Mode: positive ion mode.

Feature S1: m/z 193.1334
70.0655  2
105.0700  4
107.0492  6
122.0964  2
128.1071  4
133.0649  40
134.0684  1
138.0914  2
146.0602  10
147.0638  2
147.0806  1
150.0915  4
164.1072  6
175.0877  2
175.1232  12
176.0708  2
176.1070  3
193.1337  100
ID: Fragments: 175.1232 C11H15N2+, 164.1072 C10H14NO+, 133.0649 C9H9O+. The ion is C11H17N2O+. (p = 0.98). RT = 1.3 min

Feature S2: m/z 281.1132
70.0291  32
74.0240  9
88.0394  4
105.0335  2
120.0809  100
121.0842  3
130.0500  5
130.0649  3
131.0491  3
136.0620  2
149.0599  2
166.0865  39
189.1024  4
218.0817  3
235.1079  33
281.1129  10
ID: Main product ions: 235.1079 C12H15N2O3+, 166.0865 C9H12NO2+, 120.0809 C8H10N+, 70.0291 C3H4NO+. The ion is C13H17N2O5+. (p = 1.00). RT = 1.3 min

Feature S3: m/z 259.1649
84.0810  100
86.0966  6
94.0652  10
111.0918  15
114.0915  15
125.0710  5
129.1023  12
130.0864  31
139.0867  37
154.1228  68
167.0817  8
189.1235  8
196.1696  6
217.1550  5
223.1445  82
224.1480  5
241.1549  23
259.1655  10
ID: Ion C12H23N2O4+, likely [M+H]+ of C12H22N2O4; structure open. Likely class: Carboxylic acids and derivatives. (p = 0.92). RT = 1.3 min.
Chance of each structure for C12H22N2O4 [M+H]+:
  CCCC(=O)NCCCCC(NC(C)=O)C(=O)O (in silico): 14%
  CCCC(=O)NC(CCCCNC(C)=O)C(=O)O (in silico): 5%
  none of these: 81%

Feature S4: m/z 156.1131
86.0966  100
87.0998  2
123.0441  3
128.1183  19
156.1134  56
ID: Peaks explained: 128.1183 C6H14N3+, 86.0966 C5H12N+. Ion C7H14N3O+, likely [M+H]+ of C7H13N3O; structure open. (p = 0.98). RT = 1.3 min.
Chance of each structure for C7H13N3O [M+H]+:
  2-amino-4-butyl-1,4-dihydroimidazol-5-one, CCCCC1N=C(N)NC1=O: 15%
  2-amino-4,4-diethyl-1H-imidazol-5-one, CCC1(CC)N=C(N)NC1=O: 10%
  2-amino-4-(2-methylpropyl)-1,4-dihydroimidazol-5-one, CC(C)CC1N=C(N)NC1=O: 5%
  none of these: 70%

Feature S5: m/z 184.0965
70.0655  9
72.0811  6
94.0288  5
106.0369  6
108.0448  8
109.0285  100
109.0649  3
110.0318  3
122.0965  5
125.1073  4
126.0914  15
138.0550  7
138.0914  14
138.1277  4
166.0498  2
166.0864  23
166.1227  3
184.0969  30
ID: Ion C9H14NO3+, likely [M+H]+ of C9H13NO3; structure open. (p = 0.91). RT = 1.3 min.
Chance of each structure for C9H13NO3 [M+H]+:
  N-(3-hydroxypropyl)-2-methylfuran-3-carboxamide, Cc1occc1C(=O)NCCCO: 30%
  none of these: 70%

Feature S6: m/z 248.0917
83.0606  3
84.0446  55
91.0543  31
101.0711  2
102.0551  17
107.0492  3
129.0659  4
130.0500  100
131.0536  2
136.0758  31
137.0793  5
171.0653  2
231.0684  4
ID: The ion is C13H14NO4+. Likely class: Carboxylic acids and derivatives. (p = 1.00). RT = 1.3 min

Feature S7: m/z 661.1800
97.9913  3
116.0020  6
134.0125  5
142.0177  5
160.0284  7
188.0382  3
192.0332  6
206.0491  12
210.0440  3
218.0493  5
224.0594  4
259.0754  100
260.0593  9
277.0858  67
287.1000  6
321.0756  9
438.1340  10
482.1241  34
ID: No confident match or formula. RT = 1.4 min

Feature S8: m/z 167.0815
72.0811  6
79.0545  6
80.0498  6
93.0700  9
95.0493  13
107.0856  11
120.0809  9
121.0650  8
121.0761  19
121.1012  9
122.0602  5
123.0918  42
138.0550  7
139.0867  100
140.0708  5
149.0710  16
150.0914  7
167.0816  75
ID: Peaks explained: 149.0710 C8H9N2O+, 139.0867 C7H11N2O+, 123.0918 C7H11N2+, 121.0761 C7H9N2+. Ion C8H11N2O2+, likely [M+H]+ of C8H10N2O2; structure open. (p = 0.93). RT = 1.4 min

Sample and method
Sample origin: Homo sapiens
Acquired on: Q Exactive
Run details: method: C18 positive ESI, Q Exactive; extract: methanol; clinical group: healthy; material: urine
Project: Amerindians UrbanizationGradient
